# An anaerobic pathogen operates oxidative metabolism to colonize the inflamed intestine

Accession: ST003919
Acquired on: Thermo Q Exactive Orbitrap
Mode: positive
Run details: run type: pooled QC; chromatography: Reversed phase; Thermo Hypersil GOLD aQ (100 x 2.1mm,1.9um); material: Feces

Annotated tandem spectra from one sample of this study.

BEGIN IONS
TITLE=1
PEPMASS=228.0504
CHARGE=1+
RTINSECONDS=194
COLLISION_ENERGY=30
68.050 2 C4H6N+
70.065 2
74.024 6 C2H4NO2+
84.045 14 C4H6NO+
96.045 4 C5H6NO+
110.060 3 C6H8NO+
111.044 6 C6H7O2+
114.055 4 C5H8NO2+
116.071 4
117.074 4
124.040 2 C6H6NO2+
126.055 2
127.039 2 C6H7O3+
128.071 2
138.055 14 C7H8NO2+ (loss of C2H2O4)
139.039 51 C7H7O3+ (loss of C2H3NO3)
142.050 2
154.050 24 C7H8NO3+ (loss of C2H2O3)
155.034 2
156.066 8 C7H10NO3+ (loss of C2O3)
164.034 2
168.029 6 C7H6NO4+ (loss of C2H4O2)
182.045 24 C8H8NO4+ (loss of CH2O2)
186.040 7 C7H8NO5+ (loss of C2H2O)
200.056 13 C8H10NO5+ (loss of CO)
210.041 2
228.050 100 C9H10NO6+ (precursor)
END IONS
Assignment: Ion formula probably C9H10NO6+.

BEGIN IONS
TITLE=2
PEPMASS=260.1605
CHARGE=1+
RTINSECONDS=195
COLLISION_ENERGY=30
56.050 4
70.029 3
70.065 3
83.061 24 C4H7N2+
84.045 23 C4H6NO+
84.081 8 C5H10N+
86.097 26 C5H12N+
101.071 6 C4H9N2O+
129.066 13 C5H9N2O2+
129.102 4
132.102 17 C6H14NO2+
167.082 11 C8H11N2O2+ (loss of C3H11NO2)
195.077 3
196.145 13 C10H18N3O+ (loss of CH2O2 + H2O)
197.129 43 C10H17N2O2+ (loss of CH5NO2)
215.086 3
225.124 3
242.150 100 C11H20N3O3+ (loss of H2O)
243.080 5
243.134 51 C11H19N2O4+ (loss of NH3)
260.161 8 C11H22N3O4+ (precursor)
END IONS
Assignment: Likely formula C11H21N3O4 ([M+H]+, ion C11H22N3O4+). Class: Carboxylic acids and derivatives.
Chance of each structure for C11H21N3O4 [M+H]+: Gln-Ile, CCC(C)C(NC(=O)C(N)CCC(N)=O)C(=O)O, p=0.10; Gln-Leu, CC(C)CC(NC(=O)C(N)CCC(N)=O)C(=O)O, p=0.06; not listed, p=0.84

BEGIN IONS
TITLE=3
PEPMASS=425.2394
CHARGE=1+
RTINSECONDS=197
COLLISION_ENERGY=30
70.065 2 C4H8N+
72.081 1
84.081 8 C5H10N+
86.097 1 C5H12N+
130.086 3 C6H12NO2+
191.118 6 C11H15N2O+
193.134 1 C11H17N2O+
252.171 2 C13H22N3O2+
254.150 1 C12H20N3O3+
275.176 5 C16H23N2O2+
278.150 1 C14H20N3O3+
296.161 8 C14H22N3O4+
320.197 8 C17H26N3O3+
336.228 3 C18H30N3O3+ (loss of C2H3NO3)
338.207 1 C17H28N3O4+ (loss of C3H5NO2)
380.218 18 C19H30N3O5+ (loss of CH3NO)
381.249 1 C19H33N4O4+ (loss of CO2)
383.229 3 C18H31N4O5+ (loss of C2H2O)
425.240 100 C20H33N4O6+ (precursor)
END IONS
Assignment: Ion formula C20H33N4O6+; adduct and structure open. Class: Carboxylic acids and derivatives.

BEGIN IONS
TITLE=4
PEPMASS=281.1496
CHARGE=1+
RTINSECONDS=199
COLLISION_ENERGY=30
55.055 6 C4H7+
72.081 100 C4H10N+ valine immonium
136.076 6 C8H10NO+ tyrosine immonium
165.055 6 C9H9O3+ (*C(Cc1ccc(O)cc1)C(=O)O)
182.081 21 C9H12NO3+ (*NC(Cc1ccc(O)cc1)C(=O)O)
281.150 14 C14H21N2O4+ (precursor)
END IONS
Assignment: Level 2: Val-Tyr | C14H20N2O4 | [M+H]+ | c1cc(CC(NC(=O)C(N)C(C)C)C(=O)O)ccc1O. Belongs to Carboxylic acids and derivatives.

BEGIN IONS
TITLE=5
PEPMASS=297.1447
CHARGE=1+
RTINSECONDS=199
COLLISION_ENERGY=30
60.044 2 C2H6NO+
67.054 1 C5H7+
70.065 2 C4H8N+
72.044 1
72.081 2 C4H10N+
74.060 1 C3H8NO+
82.065 1
84.044 1 C4H6NO+
84.081 15 C5H10N+
85.065 2 C5H9O+
86.097 4 C5H12N+
102.091 1 C5H12NO+
110.096 1 C7H12N+
116.070 1 C5H10NO2+
120.081 1 C8H10N+
126.055 8 C6H8NO2+
126.092 3 C7H12NO+
128.070 1 C6H10NO2+
128.106 1 C7H14NO+
129.102 1 C6H13N2O+
130.086 7 C6H12NO2+
140.082 1
154.086 2 C8H12NO2+
172.096 1
187.132 1 C10H19O3+
192.114 3 C12H16O2+•
209.128 1 C11H17N2O2+ (loss of C3H4O3)
210.112 1
237.134 1
251.076 1
253.156 1
255.133 3
279.096 1
279.155 5
279.713 1
297.144 100 C14H21N2O5+ (precursor)
END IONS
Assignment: Likely formula C14H20N2O5 ([M+H]+, ion C14H21N2O5+). Class: Carboxylic acids and derivatives.
Chance of each structure: CC(=O)NC(CCCCn1ccc(=O)c(O)c1C)C(=O)O as [M+H]+ (in silico), p=0.07; CC(=O)NC(CCCC[n+]1cc(O)cc(CO)c1)C(=O)O as [M]+, p=0.06; CC(=O)NC(CCCCn1cc(O)c(=O)cc1C)C(=O)O as [M+H]+ (in silico), p=0.05; not listed, p=0.82

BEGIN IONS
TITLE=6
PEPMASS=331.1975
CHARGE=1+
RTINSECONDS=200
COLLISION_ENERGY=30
70.065 9 C4H8N+
72.081 17 C4H10N+
83.061 5 C4H7N2+
84.045 10 C4H6NO+
84.081 13 C5H10N+
86.097 23 C5H12N+
90.055 20 C3H8NO2+
101.071 4
114.066 3
115.087 47 C5H11N2O+
116.071 4
118.086 30 C5H12NO2+
129.066 12 C5H9N2O2+
129.102 4
130.086 3
143.082 82 C6H11N2O2+
143.118 12 C7H15N2O+
169.097 17 C8H13N2O2+
171.112 4
189.124 100 C8H17N2O3+
196.145 21 C10H18N3O+
197.129 27 C10H17N2O2+
199.107 6 C9H15N2O3+
201.124 8 C9H17N2O3+
208.097 4
214.119 48 C9H16N3O3+
214.154 12
224.140 6 C11H18N3O2+
225.124 11 C11H17N2O3+
242.150 6 C11H20N3O3+ (loss of C3H7NO2)
260.160 4
285.192 4
313.144 4
313.187 31 C14H25N4O4+ (loss of H2O)
314.172 7
331.198 10 C14H27N4O5+ (precursor)
END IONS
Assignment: Likely formula C14H26N4O5 ([M+H]+, ion C14H27N4O5+).
Chance of each structure for C14H26N4O5 [M+H]+: CC(N)C(=O)NC(C)C(=O)NC(C)C(=O)NC(C(=O)O)C(C)C, p=0.44; not listed, p=0.56

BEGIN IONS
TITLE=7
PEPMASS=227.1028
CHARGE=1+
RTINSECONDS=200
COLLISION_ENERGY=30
70.065 34 C4H8N+ pyrrolinium (proline/pyrrolidine immonium)
84.045 52 C4H6NO+ (*C1CCC(=O)N1)
116.071 100 C5H10NO2+
181.097 20 C9H13N2O2+ (loss of CH2O2)
209.093 15 C10H13N2O3+ (loss of H2O)
227.103 74 C10H15N2O4+ (precursor)
END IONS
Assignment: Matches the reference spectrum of PyroGlu-Pro. Formula C10H14N2O4, ion [M+H]+, structure O=C1CCC(C(=O)N2CCCC2C(=O)O)N1.

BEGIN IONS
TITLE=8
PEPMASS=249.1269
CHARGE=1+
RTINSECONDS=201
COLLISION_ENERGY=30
55.055 6 C4H7+
72.081 100 C4H10N+
84.081 7 C5H10N+
86.097 7 C5H12N+
104.053 3 C4H10NS+
120.081 14
133.032 3 C5H9O2S+
150.058 31 C5H12NO2S+ (loss of C5H9NO)
156.077 4
176.107 8
221.129 4
249.126 22 C10H21N2O3S+ (precursor)
END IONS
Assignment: [M+H]+ of C10H20N2O3S; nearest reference CSCCC(NC(=O)C(N)C(C)C)C(=O)O, or a close isomer.

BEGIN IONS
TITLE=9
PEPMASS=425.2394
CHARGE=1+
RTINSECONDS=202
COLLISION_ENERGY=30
70.065 2 C4H8N+
72.081 1 C4H10N+
84.081 7 C5H10N+
86.097 2 C5H12N+
110.071 1 C5H8N3+
129.102 1 C6H13N2O+
130.086 2 C6H12NO2+
136.076 1 C8H10NO+
191.118 6 C11H15N2O+
193.133 1 C11H17N2O+
252.171 1 C13H22N3O2+
254.150 1 C12H20N3O3+
275.175 3 C16H23N2O2+
296.123 1
296.160 8 C14H22N3O4+
320.197 6 C17H26N3O3+
320.236 1
336.229 2 C18H30N3O3+ (loss of C2H3NO3)
338.207 1 C17H28N3O4+ (loss of C3H5NO2)
362.208 1 C19H28N3O4+ (loss of CH5NO2)
380.218 13 C19H30N3O5+ (loss of CH3NO)
381.248 1
383.229 2 C18H31N4O5+ (loss of C2H2O)
425.240 100 C20H33N4O6+ (precursor)
END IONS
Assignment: Ion formula C20H33N4O6+; adduct and structure open. Class: Carboxylic acids and derivatives.

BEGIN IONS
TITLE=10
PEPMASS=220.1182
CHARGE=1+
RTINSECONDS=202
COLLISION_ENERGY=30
57.070 4 C4H9+
69.070 4 C5H9+
72.044 8 C3H6NO+
85.065 7 C5H9O+
90.055 100 C3H8NO2+
95.050 4 C6H7O+
98.024 9 C4H4NO2+
103.076 8 C5H11O2+ (*C(O)C(C)(C)CO)
116.034 16 C4H6NO3+ (*C(=O)NCCC(=O)O)
124.076 10 C7H10NO+ (loss of C2H8O4)
142.086 7 C7H12NO2+ (loss of C2H6O3)
174.113 3 C8H16NO3+ (loss of CH2O2)
184.097 27 C9H14NO3+ (loss of 2 H2O)
202.107 45 C9H16NO4+ (loss of H2O)
220.118 82 C9H18NO5+ (precursor)
END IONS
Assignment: C9H17NO5, seen as [M+H]+. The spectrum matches pantothenic acid, O=C(NCCC(=O)O)C(O)C(C)(C)CO (MSI level 2). Regioisomers cannot be ruled out by MS2.

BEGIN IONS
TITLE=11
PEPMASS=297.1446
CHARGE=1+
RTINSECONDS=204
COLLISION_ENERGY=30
60.045 2 C2H6NO+
70.065 2 C4H8N+
72.081 1 C4H10N+
84.045 1 C4H6NO+
84.081 13 C5H10N+
85.065 1 C5H9O+
85.084 1
86.097 3 C5H12N+
102.091 1 C5H12NO+
110.071 1
110.096 1 C7H12N+
116.070 1 C5H10NO2+
126.055 10 C6H8NO2+
126.092 4 C7H12NO+
130.086 8 C6H12NO2+
140.081 1
154.086 1 C8H12NO2+
156.077 1
164.118 1
166.134 1
172.097 1 C8H14NO3+
192.114 7 C12H16O2+•
209.128 1
210.111 1
237.134 2
253.155 1
255.134 4 C12H19N2O4+ (loss of C2H2O)
269.160 1
279.142 2
297.145 100 C14H21N2O5+ (precursor)
END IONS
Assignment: Likely formula C14H20N2O5 ([M+H]+, ion C14H21N2O5+). Class: Carboxylic acids and derivatives.
Chance of each structure for C14H20N2O5 [M+H]+: CC(=O)NC(CCCCn1cc(O)c(=O)cc1C)C(=O)O (in silico), p=0.10; CC(=O)NC(CCCCn1ccc(=O)c(O)c1C)C(=O)O (in silico), p=0.07; not listed, p=0.83

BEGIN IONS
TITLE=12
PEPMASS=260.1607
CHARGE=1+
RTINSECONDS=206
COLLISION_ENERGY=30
70.065 10 C4H8N+
75.056 14 C2H7N2O+
84.045 3
84.081 8 C5H10N+
85.065 12 C5H9O+
86.097 36 C5H12N+
120.081 17 C8H10N+
129.102 5 C6H13N2O+
130.050 14 C5H8NO3+
143.118 100 C7H15N2O+
147.113 5 C6H15N2O2+
171.113 38 C8H15N2O2+ (loss of C3H7NO2)
214.108 34 C10H16NO4+ (loss of CH6N2)
244.165 5
249.123 3
END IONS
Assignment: Likely formula C11H21N3O4 ([M+H]+, ion C11H22N3O4+).

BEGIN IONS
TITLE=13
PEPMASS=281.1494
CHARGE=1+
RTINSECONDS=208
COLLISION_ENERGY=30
58.065 1
60.081 5 C3H10N+
70.065 1 C4H8N+
72.081 1 C4H10N+
84.081 2 C5H10N+
86.097 1 C5H12N+
107.049 1 C7H7O+
116.071 1
123.079 1
133.064 1
134.060 4 C8H8NO+
148.075 1 C9H10NO+
176.070 2 C10H10NO2+
192.066 1 C10H10NO3+ (loss of C4H11NO)
235.144 19 C13H19N2O2+ (loss of CH2O2)
281.150 100 C14H21N2O4+ (precursor)
END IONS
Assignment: Ion formula probably C14H21N2O4+. Class: Carboxylic acids and derivatives.
Chance of each structure for C14H20N2O4 [M+H]+: CCC(C)C(N=Cc1c(CO)cnc(C)c1O)C(=O)O, p=0.17; Val-Tyr, CC(C)C(N)C(=O)NC(Cc1ccc(O)cc1)C(=O)O, p=0.03; not listed, p=0.80

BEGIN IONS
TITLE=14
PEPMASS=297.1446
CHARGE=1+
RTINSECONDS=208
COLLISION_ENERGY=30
60.045 1
84.081 5 C5H10N+
86.097 1 C5H12N+
126.055 5 C6H8NO2+
126.091 1 C7H12NO+
130.086 3 C6H12NO2+
192.102 22 C11H14NO2+
194.118 3 C11H16NO2+
210.113 5 C11H16NO3+ (loss of C3H5NO2)
211.144 1 C11H19N2O2+ (loss of C3H2O3)
253.155 1 C13H21N2O3+ (loss of CO2)
255.134 7 C12H19N2O4+ (loss of C2H2O)
279.134 1 C14H19N2O4+ (loss of H2O)
297.144 100 C14H21N2O5+ (precursor)
END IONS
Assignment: Likely formula C14H20N2O5 ([M+H]+, ion C14H21N2O5+). Class: Carboxylic acids and derivatives.
Chance of each structure for C14H20N2O5 [M+H]+: CC(=O)NC(CCCCn1cc(O)c(=O)cc1C)C(=O)O (in silico), p=0.07; CC(=O)NC(CCCCn1ccc(=O)c(O)c1C)C(=O)O (in silico), p=0.05; CC(=O)NC(CCCCNCC(=O)c1ccco1)C(=O)O (in silico), p=0.04; not listed, p=0.84

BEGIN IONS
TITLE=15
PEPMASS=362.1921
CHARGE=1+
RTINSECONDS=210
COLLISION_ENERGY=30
56.050 5 C3H6N+
70.065 19 C4H8N+
72.081 8 C4H10N+
74.060 13 C3H8NO+
84.045 14 C4H6NO+
84.081 10 C5H10N+
86.061 3
86.097 85 C5H12N+
88.040 5 C3H6NO2+
102.055 24 C4H8NO2+
110.071 4 C5H8N3+
116.071 4
120.066 64 C4H10NO3+
129.066 5 C5H9N2O2+
130.087 3
141.066 5 C6H9N2O2+
141.103 7 C7H13N2O+
156.103 4 C8H14NO2+
170.118 5 C9H16NO2+
183.114 8
184.097 4
189.088 7 C7H13N2O4+
197.129 28 C10H17N2O2+
201.102 4 C12H13N2O+
201.124 100 C9H17N2O3+
215.139 54 C10H19N2O3+
225.124 14 C11H17N2O3+
229.119 26 C10H17N2O4+
233.150 4 C10H21N2O4+
243.134 23 C11H19N2O4+
326.171 43 C15H24N3O5+ (loss of 2 H2O)
344.184 11
END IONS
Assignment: Likely formula C15H27N3O7 ([M+H]+, ion C15H28N3O7+). Class: Polypeptides.
Chance of each structure for C15H27N3O7 [M+H]+: Ile-Glu-Thr, CCC(C)C(N)C(=O)NC(CCC(=O)O)C(=O)NC(C(=O)O)C(C)O, p=0.22; Leu-Glu-Thr, CC(C)CC(N)C(=O)NC(CCC(=O)O)C(=O)NC(C(=O)O)C(C)O, p=0.05; not listed, p=0.73

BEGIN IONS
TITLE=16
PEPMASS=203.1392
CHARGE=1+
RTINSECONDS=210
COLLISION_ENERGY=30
55.055 4 C4H7+
72.081 100 C4H10N+
86.097 3
104.071 8 C4H10NO2+ (loss of C5H9NO)
203.140 5 C9H19N2O3+ (precursor)
END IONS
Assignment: Likely formula C9H18N2O3 ([M+H]+, ion C9H19N2O3+).

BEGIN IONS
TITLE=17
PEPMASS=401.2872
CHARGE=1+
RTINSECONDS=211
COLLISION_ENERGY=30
60.045 1
60.056 2
70.029 1
70.065 14 C4H8N+
72.081 4 C4H10N+
84.045 1 C4H6NO+
84.081 8 C5H10N+
86.097 28 C5H12N+
110.071 1 C5H8N3+
112.087 1 C5H10N3+
114.103 1
115.087 2 C5H11N2O+
115.148 1
116.070 11 C5H10NO2+
126.091 2
128.072 1
129.103 2 C6H13N2O+
130.086 2 C6H12NO2+
130.098 1 C5H12N3O+
136.074 1
143.118 1
154.866 1
156.114 3 C7H14N3O+
158.093 4 C6H12N3O2+
159.113 3
175.119 20 C6H15N4O2+
186.239 1
187.108 4 C8H15N2O3+
199.180 12 C11H23N2O+
269.106 2
271.176 4 C12H23N4O3+
342.738 1
355.140 2
366.252 2
384.259 1
401.287 100 C18H37N6O4+ (precursor)
END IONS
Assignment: Tentative: leucylisoleucylarginine (C18H36N6O4, [M+H]+), CCC(C)C(NC(=O)C(N)CC(C)C)C(=O)NC(CCCN=C(N)N)C(=O)O, or a close isomer. The isomer leucylleucylarginine (CC(C)CC(N)C(=O)NC(CC(C)C)C(=O)NC(CCCN=C(N)N)C(=O)O) fits about as well.

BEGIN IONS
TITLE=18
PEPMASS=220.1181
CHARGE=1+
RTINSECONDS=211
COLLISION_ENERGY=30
54.003 3
59.050 4 C3H7O+
60.045 28
61.048 7
69.070 5 C5H9+
70.065 12
72.045 9 C3H6NO+
72.081 7
84.081 8
85.065 8 C5H9O+
86.097 14 C5H12N+
87.100 10
90.055 100 C3H8NO2+
98.024 6 C4H4NO2+
103.076 5 C5H11O2+
116.034 15 C4H6NO3+
124.076 10 C7H10NO+ (loss of C2H8O4)
132.102 11
133.105 13
142.087 6 C7H12NO2+ (loss of C2H6O3)
174.055 4
174.115 6
174.131 16
184.097 31 C9H14NO3+ (loss of 2 H2O)
202.051 5
202.108 40 C9H16NO4+ (loss of H2O)
220.118 70 C9H18NO5+ (precursor)
END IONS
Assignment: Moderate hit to pantothenic acid, CC(C)(CO)C(O)C(=O)NCCC(=O)O; C9H17NO5 as [M+H]+. The formula is firmer than the structure. (Organic oxygen compounds / Organooxygen compounds)
